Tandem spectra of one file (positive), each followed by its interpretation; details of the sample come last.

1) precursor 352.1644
205.097 35 "C11H13N2O2+"
196.097 18
189.074 9
188.071 62 "C11H10NO2+"
123.117 13
121.101 9
121.084 9
120.081 100 "C8H10N+"
93.070 8
81.070 8
Call: Tentative: H-phe-trp-oh (C20H21N3O3, [M+H]+), NC(Cc1ccccc1)C(=O)NC(Cc1c[nH]c2ccccc12)C(=O)O, or a close isomer. Elutes at 176 s.

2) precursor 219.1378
219.138 97 "C14H19O2+ precursor"
203.110 97
187.052 47
178.046 42
177.091 63 "C11H13O2+"
173.148 41
143.107 31 "C8H15O2+"
125.096 100 "C8H13O+"
97.101 65 "C7H13+"
61.011 23
Call: Ion formula C14H19O2+; adduct and structure open. Estimated probability 0.91. Elutes at 165 s.

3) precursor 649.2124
553.231 6
552.233 13
535.223 34
534.220 100
166.086 12 "C9H12NO2+"
133.086 8
89.060 13 "C4H9O2+"
86.097 15 "C5H12N+"
84.081 9 "C5H10N+"
70.065 9 "C4H8N+"
Call: Formula only (level 4): ion C22H42N4O14PS+; adduct uncertain. Elutes at 179 s.

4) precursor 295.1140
295.115 6 "C11H15N6O4+ precursor"
162.041 52 "C6H4N5O+"
137.066 5
136.062 100 "C5H6N5+"
134.081 35 "C5H12NO3+"
116.071 9 "C5H10NO2+"
74.060 5 "C3H8NO+"
Call: Ion C11H15N6O4+, likely [M+H]+ of C11H14N6O4; structure open. Estimated probability 0.99. Elutes at 99 s.
Structure candidates for C11H14N6O4 [M+H]+, most likely first: COC(=O)C(NC(=O)Nc1ncnc2nc[nH]c12)C(C)O (in silico) (0.21) | other (0.79)

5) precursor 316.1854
200.140 10 "C9H18N3O2+"
173.129 35 "C8H17N2O2+"
145.086 44 "C7H13O3+"
130.086 12 "C6H12NO2+"
116.071 56 "C5H10NO2+"
114.066 100 "C4H8N3O+"
86.097 31 "C5H12N+"
84.081 30 "C5H10N+"
72.081 15 "C4H10N+"
70.065 29 "C4H8N+"
Call: Ion C14H26N3O5+, likely [M+H]+ of C14H25N3O5; structure open. Estimated probability 0.99. Elutes at 37 s.

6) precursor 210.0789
163.059 8
148.112 6
126.022 100 "C2H8NO3S+"
124.076 4 "C7H10NO+"
108.011 4 "C2H6NO2S+"
85.065 16 "C5H9O+"
84.081 5 "C5H10N+"
57.070 20 "C4H9+"
Call: Ion formula C7H16NO4S+; adduct and structure open. Estimated probability 0.98. Elutes at 42 s.

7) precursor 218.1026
148.060 61 "C5H10NO4+ (piece *NC(CCC(=O)O)C(=O)O)"
132.102 13 "C6H14NO2+"
131.053 7
130.050 100 "C5H8NO3+"
102.055 28 "C4H8NO2+"
86.097 9
84.045 36 "C4H6NO+"
72.081 9 "C4H10N+"
71.049 14 "C4H7O+ (piece *C(=O)CCC)"
60.045 13 "C2H6NO+"
Call: [M+H]+ of C9H15NO5; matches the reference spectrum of CCCC(=O)NC(CCC(=O)O)C(=O)O. No standard was run, so an isomer is possible. Elutes at 42 s.

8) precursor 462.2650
462.266 54 "C26H40NO4S+ precursor"
337.253 53 "C24H33O+"
209.133 27 "C16H17+"
159.117 25 "C12H15+"
133.101 27
126.022 100 "C2H8NO3S+"
119.086 24 "C9H11+"
107.086 23 "C8H11+"
95.085 25 "C7H11+"
81.070 24 "C6H9+"
Call: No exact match. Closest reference: (((7a,12b)-7,12-dihydroxy-24-oxocholan-24-yl)amino)ethanesulfonic acid, CC(CCC(=O)NCCS(=O)(=O)O)C1CCC2C3C(O)CC4CCCCC4(C)C3CC(O)C12C ([M+H-2H2O]+ 464.2829), shifted by -2.0157 (-H2). Ion formula C26H40NO4S+. Treat the relationship as a lead only. Elutes at 204 s.

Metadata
Sample origin: Mus musculus
MS platform: Q Exactive
Preparation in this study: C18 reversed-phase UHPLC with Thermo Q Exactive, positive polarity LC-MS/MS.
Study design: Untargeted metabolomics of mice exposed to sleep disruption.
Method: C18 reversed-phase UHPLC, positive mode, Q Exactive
Treatment: sleep disruption (group not specified)
Strain: C57BL/6N
Dataset: ONR MouseStudy
Repository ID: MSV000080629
